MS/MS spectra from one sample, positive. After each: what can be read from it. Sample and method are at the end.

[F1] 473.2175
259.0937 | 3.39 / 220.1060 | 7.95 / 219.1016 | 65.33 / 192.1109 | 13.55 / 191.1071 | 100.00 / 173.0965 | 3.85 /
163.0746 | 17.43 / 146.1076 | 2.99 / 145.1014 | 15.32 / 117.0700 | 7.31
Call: The ion is C26H33O8+. Observed at 266 s.
Fragment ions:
117.0700: C9H9+
145.1014: C11H13+
163.0746: C10H11O2+
191.1071: C12H15O2+
219.1016: C13H15O3+

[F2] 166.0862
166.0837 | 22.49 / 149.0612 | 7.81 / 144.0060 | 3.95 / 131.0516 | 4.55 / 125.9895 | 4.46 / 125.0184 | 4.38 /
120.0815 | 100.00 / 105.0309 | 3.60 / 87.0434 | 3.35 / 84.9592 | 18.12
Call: The ion is C9H12NO2+. Observed at 102 s.
Ranked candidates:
Cinnamic acid, O=C(O)C=Cc1ccccc1 as [M+NH4]+, p=0.30
Phenylalanine, NC(Cc1ccccc1)C(=O)O as [M+H]+, p=0.15
other, p=0.55
Fragment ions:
120.0815: C8H10N+

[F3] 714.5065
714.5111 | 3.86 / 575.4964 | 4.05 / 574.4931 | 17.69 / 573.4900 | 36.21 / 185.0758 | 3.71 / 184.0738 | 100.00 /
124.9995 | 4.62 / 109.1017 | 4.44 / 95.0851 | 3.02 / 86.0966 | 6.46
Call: The ion is C39H73NO8P+. Observed at 765 s.
Fragment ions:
86.0966: C5H12N+
109.1017: C8H13+
124.9995: C2H6O4P+
184.0738: C5H15NO4P+
714.5111: C39H73NO8P+ precursor

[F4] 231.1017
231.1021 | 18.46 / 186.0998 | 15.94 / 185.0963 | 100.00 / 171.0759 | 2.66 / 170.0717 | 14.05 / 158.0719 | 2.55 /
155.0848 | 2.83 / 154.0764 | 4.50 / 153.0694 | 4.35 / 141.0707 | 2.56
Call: C14H15O3+; most likely C14H14O3 as [M+H]+. No structure assigned. Observed at 345 s.
Fragment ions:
153.0694: C12H9+
170.0717: C12H10O+•
185.0963: C13H13O+
231.1021: C14H15O3+ precursor

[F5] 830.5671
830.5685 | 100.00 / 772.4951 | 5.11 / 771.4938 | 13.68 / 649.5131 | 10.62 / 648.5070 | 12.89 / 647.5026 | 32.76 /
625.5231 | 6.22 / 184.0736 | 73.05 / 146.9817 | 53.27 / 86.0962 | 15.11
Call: The ion is C46H82NNaO8P+. Likely class: Glycerophospholipids. Observed at 686 s.
Fragment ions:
86.0962: C5H12N+
146.9817: C2H5NaO4P+
771.4938: C43H73NaO8P+
830.5685: C46H82NNaO8P+ precursor

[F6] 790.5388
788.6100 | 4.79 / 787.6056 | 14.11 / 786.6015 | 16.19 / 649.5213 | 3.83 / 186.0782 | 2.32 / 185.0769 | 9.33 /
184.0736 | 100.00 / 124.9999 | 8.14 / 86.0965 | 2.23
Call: The ion is C45H77NO8P+. Likely class: Glycerophospholipids. Observed at 785 s.
Fragment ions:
124.9999: C2H6O4P+
184.0736: C5H15NO4P+

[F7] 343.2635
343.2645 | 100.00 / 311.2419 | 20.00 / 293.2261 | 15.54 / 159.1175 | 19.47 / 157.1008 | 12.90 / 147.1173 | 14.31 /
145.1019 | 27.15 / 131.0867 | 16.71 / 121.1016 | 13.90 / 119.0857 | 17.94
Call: The ion is C23H35O2+. Observed at 671 s.
Fragment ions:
119.0857: C9H11+
121.1016: C9H13+
145.1019: C11H13+
147.1173: C11H15+
157.1008: C12H13+
159.1175: C12H15+
293.2261: C22H29+
343.2645: C23H35O2+ precursor

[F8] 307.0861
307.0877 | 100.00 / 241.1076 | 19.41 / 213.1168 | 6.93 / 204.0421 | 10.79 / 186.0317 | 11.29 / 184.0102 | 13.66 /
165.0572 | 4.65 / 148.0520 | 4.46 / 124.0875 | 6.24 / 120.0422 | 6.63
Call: C13H15N4O3S+; most likely C13H14N4O3S as [M+H]+. No structure assigned. Observed at 171 s.
Ranked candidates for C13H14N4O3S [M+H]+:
C=Nc1ccc(S(=O)(=O)Nc2nc(C)cc(C)n2)cc1O (in silico), p=0.11
Cc1cc(C)nc(NS(=O)(=O)c2ccc(NC=O)cc2)n1, p=0.10
formylsulfamethin, Cc1cc(NS(=O)(=O)c2ccc(NC=O)cc2)nc(C)n1, p=0.05
CC(=O)Nc1ccc(S(=O)(=O)Nc2nccc(C)n2)cc1, p=0.03
other, p=0.71
Fragment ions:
120.0422: C5H4N4+•
124.0875: C6H10N3+
148.0520: C9H8O2+•
186.0317: C11H6O3+•
241.1076: C13H13N4O+
307.0877: C13H15N4O3S+ precursor

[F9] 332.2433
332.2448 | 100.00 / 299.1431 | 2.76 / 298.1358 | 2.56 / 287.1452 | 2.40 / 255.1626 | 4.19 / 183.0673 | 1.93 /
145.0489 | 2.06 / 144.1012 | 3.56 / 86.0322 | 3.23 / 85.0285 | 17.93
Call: acylcarnitine; CAR 10:0;O; C17H33NO5; [M+H]+. The places of the oxygens and of any double bond are not determined. Observed at 272 s.
Fragment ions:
85.0285: C4H5O2+
144.1012: C7H14NO2+
145.0489: C6H9O4+
332.2448: C17H34NO5+ precursor

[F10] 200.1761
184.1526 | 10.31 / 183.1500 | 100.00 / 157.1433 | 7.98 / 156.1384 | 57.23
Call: The ion is C10H22N3O+. Observed at 233 s.
Ranked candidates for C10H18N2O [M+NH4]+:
N-(1-cyano-2-methylpropyl)-2,2-dimethylpropanamide, CC(C)C(C#N)NC(=O)C(C)(C)C, p=0.10
N-(2-cyanobutan-2-yl)-2,2-dimethylpropanamide, CCC(C)(C#N)NC(=O)C(C)(C)C, p=0.10
N-(1-cyanobutyl)-2,2-dimethylpropanamide, CCCC(C#N)NC(=O)C(C)(C)C, p=0.06
N-(1-cyano-2-methylpropyl)-3-methylbutanamide, CC(C)CC(=O)NC(C#N)C(C)C, p=0.05
other, p=0.69
Fragment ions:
156.1384: C9H18NO+
183.1500: C10H19N2O+

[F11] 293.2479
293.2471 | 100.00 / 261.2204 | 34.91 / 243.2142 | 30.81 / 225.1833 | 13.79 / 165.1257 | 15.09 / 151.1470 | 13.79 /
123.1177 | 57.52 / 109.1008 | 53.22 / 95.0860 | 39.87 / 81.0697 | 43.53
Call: The ion is C19H33O2+. Observed at 659 s.
Fragment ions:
81.0697: C6H9+
95.0860: C7H11+
109.1008: C8H13+
123.1177: C9H15+
261.2204: C18H29O+
293.2471: C19H33O2+ precursor

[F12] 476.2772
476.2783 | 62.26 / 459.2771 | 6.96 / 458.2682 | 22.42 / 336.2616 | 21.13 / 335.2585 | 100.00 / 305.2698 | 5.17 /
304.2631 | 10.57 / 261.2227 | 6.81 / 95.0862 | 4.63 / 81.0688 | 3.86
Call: Fragments are those of a lysophosphatidylethanolamine. Mass fits LPE 18:3, C23H42NO7P, as [M+H]+. The chain is known only by its carbons and double bonds. Observed at 427 s.
Fragment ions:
95.0862: C7H11+
304.2631: C20H34NO+
305.2698: C17H37O4+
335.2585: C21H35O3+
458.2682: C23H41NO6P+
476.2783: C23H43NO7P+ precursor

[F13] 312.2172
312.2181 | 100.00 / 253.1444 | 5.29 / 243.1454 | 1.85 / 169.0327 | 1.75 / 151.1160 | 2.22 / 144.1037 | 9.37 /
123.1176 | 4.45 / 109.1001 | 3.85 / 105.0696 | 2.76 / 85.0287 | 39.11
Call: The ion is C17H30NO4+. Observed at 279 s.
Fragment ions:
85.0287: C4H5O2+
105.0696: C8H9+
123.1176: C9H15+
253.1444: C14H21O4+
312.2181: C17H30NO4+ precursor

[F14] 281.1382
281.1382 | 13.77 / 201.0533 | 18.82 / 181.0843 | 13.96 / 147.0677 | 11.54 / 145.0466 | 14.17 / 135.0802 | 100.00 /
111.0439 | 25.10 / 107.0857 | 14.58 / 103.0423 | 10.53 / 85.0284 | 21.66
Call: The ion is C15H21O5+. Observed at 410 s.
Fragment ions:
85.0284: C4H5O2+
107.0857: C8H11+
111.0439: C6H7O2+
135.0802: C9H11O+
281.1382: C15H21O5+ precursor

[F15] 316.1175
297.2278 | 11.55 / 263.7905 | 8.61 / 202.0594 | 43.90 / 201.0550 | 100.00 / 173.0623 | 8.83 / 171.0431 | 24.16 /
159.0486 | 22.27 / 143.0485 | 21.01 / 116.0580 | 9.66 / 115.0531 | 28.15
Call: The ion is C17H18NO5+. Observed at 327 s.
Fragment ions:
143.0485: C10H7O+
171.0431: C11H7O2+
201.0550: C12H9O3+

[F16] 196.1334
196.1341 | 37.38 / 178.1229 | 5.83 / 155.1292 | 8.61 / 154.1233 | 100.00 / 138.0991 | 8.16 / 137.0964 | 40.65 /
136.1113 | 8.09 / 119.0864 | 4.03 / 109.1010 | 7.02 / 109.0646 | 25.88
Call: The ion is C11H18NO2+. Observed at 194 s.
Fragment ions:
109.0646: C7H9O+
109.1010: C8H13+
119.0864: C9H11+
136.1113: C9H14N+
137.0964: C9H13O+
154.1233: C9H16NO+
178.1229: C11H16NO+
196.1341: C11H18NO2+ precursor

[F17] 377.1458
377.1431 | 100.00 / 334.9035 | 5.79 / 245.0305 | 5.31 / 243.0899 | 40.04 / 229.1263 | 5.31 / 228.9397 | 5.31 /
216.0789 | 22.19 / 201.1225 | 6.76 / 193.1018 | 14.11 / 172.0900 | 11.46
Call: Unknown. Observed at 171 s.

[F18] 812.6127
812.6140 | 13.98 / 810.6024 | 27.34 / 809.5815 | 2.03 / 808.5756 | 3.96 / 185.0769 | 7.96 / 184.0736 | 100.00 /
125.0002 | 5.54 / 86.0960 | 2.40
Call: Lipid PC 38:3 (C46H86NO8P, [M+H]+); chains and positions are not fixed. Observed at 583 s.
Fragment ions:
125.0002: C2H6O4P+
184.0736: C5H15NO4P+
812.6140: C46H87NO8P+ precursor

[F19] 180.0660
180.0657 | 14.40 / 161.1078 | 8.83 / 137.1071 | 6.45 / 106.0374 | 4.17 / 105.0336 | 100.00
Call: The ion is C9H10NO3+. Observed at 149 s.
Fragment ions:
105.0336: C7H5O+
180.0657: C9H10NO3+ precursor

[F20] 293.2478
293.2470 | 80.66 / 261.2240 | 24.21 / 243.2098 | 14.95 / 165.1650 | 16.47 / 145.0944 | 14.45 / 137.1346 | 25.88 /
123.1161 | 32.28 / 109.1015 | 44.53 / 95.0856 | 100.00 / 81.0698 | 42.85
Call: The ion is C19H33O2+. Observed at 556 s.
Fragment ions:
81.0698: C6H9+
95.0856: C7H11+
109.1015: C8H13+
123.1161: C9H15+
243.2098: C18H27+
293.2470: C19H33O2+ precursor

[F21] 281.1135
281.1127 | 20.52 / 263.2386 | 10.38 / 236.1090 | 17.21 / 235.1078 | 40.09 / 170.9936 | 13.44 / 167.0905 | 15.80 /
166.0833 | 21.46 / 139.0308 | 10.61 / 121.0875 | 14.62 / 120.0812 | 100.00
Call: C13H17N2O5+; most likely C13H16N2O5 as [M+H]+. No structure assigned. Observed at 142 s.
Ranked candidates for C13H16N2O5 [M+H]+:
H-phe-asp-oh, NC(Cc1ccccc1)C(=O)NC(CC(=O)O)C(=O)O, p=0.22
beta-aspartyl-phenylalanine, NC(CC(=O)NC(Cc1ccccc1)C(=O)O)C(=O)O, p=0.22
Asp-Phe, NC(CC(=O)O)C(=O)NC(Cc1ccccc1)C(=O)O, p=0.11
other, p=0.45
Fragment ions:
120.0812: C8H10N+
235.1078: C12H15N2O3+
281.1127: C13H17N2O5+ precursor

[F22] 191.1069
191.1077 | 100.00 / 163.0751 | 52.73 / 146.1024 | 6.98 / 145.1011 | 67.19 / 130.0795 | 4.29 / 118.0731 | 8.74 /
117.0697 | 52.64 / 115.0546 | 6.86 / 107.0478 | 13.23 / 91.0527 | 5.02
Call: The ion is C12H15O2+. Possibly formed in the source. Observed at 266 s.
Fragment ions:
115.0546: C9H7+
117.0697: C9H9+
145.1011: C11H13+
163.0751: C10H11O2+
191.1077: C12H15O2+ precursor

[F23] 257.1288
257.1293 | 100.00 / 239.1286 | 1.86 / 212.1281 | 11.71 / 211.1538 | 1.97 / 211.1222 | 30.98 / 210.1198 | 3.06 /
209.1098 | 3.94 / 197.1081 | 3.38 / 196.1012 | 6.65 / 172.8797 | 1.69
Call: The ion is C15H17N2O2+. Observed at 278 s.
Fragment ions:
197.1081: C13H13N2+
211.1222: C14H15N2+
257.1293: C15H17N2O2+ precursor

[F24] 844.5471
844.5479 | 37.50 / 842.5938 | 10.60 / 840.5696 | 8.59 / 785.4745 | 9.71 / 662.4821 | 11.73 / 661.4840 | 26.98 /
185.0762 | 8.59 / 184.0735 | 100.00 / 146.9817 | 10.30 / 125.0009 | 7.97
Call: The ion is C46H80NNaO9P+. Another ion of the same compound would help confirm this. Observed at 689 s.
Fragment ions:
146.9817: C2H5NaO4P+
661.4840: C43H65O5+
785.4745: C43H71NaO9P+
844.5479: C46H80NNaO9P+ precursor

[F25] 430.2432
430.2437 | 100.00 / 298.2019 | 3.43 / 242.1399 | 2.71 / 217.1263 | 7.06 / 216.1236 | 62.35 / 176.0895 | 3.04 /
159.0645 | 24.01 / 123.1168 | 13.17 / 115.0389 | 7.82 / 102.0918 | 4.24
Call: C21H36NO8+; most likely C21H35NO8 as [M+H]+. No structure assigned. Observed at 210 s.
Ranked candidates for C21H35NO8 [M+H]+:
COC(=O)CCC(=O)OCCN1C(C)(C)CC(OC(=O)CCC(=O)OC)CC1(C)C, p=0.53
other, p=0.47
Fragment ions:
102.0918: C5H12NO+
115.0389: C5H7O3+
123.1168: C9H15+
159.0645: C7H11O4+
216.1236: C10H18NO4+
298.2019: C16H28NO4+
430.2437: C21H36NO8+ precursor

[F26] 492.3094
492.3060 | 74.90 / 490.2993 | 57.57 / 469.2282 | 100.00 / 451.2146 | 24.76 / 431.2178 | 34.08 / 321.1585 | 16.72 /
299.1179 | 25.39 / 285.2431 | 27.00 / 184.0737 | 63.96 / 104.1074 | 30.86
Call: Fragments are those of a lysophosphatidylcholine. Mass fits LPC 16:2, C24H46NO7P, as [M+H]+. Observed at 414 s.
Fragment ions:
104.1074: C5H14NO+
184.0737: C5H15NO4P+
285.2431: C17H33O3+

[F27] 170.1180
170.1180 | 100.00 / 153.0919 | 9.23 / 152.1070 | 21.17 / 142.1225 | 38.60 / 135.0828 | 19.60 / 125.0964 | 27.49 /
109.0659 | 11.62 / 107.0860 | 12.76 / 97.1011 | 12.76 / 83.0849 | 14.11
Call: The ion is C9H16NO2+. Observed at 178 s.
Fragment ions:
83.0849: C6H11+
97.1011: C7H13+
107.0860: C8H11+
125.0964: C8H13O+
142.1225: C8H16NO+
152.1070: C9H14NO+
153.0919: C9H13O2+
170.1180: C9H16NO2+ precursor

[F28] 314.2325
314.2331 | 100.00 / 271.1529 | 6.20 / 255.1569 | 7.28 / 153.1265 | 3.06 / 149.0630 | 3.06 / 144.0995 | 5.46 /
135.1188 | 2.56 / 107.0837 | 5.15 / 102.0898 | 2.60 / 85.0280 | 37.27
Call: The ion is C17H32NO4+. Likely class: Fatty Acyls. Observed at 312 s.
Fragment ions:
85.0280: C4H5O2+
153.1265: C10H17O+
314.2331: C17H32NO4+ precursor

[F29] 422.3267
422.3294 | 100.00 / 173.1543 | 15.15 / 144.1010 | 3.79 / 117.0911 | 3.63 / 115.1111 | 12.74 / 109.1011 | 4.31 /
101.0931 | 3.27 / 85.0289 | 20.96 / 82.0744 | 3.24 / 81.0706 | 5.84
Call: Lipid: CAR 18:3 (C25H43NO4, [M+H]+). Double-bond position and branching are not determined. Observed at 451 s.
Fragment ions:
81.0706: C6H9+
85.0289: C4H5O2+
109.1011: C8H13+
115.1111: C7H15O+
117.0911: C6H13O2+
144.1010: C7H14NO2+
173.1543: C10H21O2+
422.3294: C25H44NO4+ precursor

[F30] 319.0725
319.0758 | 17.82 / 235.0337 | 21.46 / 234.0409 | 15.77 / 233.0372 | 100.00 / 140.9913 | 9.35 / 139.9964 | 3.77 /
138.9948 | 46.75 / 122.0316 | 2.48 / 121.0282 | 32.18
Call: [M+H]+, C17H15ClO4, CC(C)(Oc1ccc(C(=O)c2ccc(Cl)cc2)cc1)C(=O)O, Fenofibric acid [level 2]. Observed at 408 s.
Fragment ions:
121.0282: C7H5O2+
138.9948: C7H4ClO+ (piece *C(=O)c1ccc(Cl)cc1)
233.0372: C13H10ClO2+ (piece *Oc1ccc(C(=O)c2ccc(Cl)cc2)cc1)
319.0758: C17H16ClO4+ precursor

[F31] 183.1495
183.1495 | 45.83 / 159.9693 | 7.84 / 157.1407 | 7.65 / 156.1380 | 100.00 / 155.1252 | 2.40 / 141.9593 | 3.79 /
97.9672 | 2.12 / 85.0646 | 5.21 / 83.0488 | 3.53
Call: C10H19N2O+; most likely C10H18N2O as [M+H]+. No structure assigned. Observed at 227 s.
Fragment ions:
85.0646: C5H9O+
156.1380: C9H18NO+
183.1495: C10H19N2O+ precursor

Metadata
Sample origin: Homo sapiens
MS platform: maXis 4G
Study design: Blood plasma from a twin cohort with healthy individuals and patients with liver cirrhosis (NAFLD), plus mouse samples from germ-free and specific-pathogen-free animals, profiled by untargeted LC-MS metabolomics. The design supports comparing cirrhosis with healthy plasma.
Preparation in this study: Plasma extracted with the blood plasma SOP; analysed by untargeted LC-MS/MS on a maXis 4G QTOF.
Material: blood plasma
Clinical group: healthy
Title: Nobel twin study blood plasma
